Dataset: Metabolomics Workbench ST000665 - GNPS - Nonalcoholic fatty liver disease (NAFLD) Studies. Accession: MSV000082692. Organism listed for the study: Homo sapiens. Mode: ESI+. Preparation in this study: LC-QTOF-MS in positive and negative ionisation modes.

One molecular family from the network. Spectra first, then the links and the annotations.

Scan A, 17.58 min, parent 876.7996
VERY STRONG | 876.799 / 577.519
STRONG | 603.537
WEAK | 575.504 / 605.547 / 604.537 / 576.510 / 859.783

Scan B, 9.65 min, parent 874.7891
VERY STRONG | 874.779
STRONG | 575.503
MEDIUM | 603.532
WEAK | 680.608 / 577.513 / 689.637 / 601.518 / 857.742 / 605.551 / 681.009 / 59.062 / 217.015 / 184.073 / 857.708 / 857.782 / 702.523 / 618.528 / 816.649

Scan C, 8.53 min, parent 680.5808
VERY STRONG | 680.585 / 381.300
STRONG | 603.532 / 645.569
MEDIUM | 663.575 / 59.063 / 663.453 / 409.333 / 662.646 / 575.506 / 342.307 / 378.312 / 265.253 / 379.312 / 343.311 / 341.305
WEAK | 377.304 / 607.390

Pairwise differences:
A = B +H2 (2.010)
A = C +C14H28 (196.219)

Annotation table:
A: Level 3: TG 52:2 | C55H102O6 | [M+NH4]+.
B: Level 3: TG 52:3 | C55H100O6 | [M+NH4]+.
C: Ion formula C41H78NO6+; adduct and structure open.
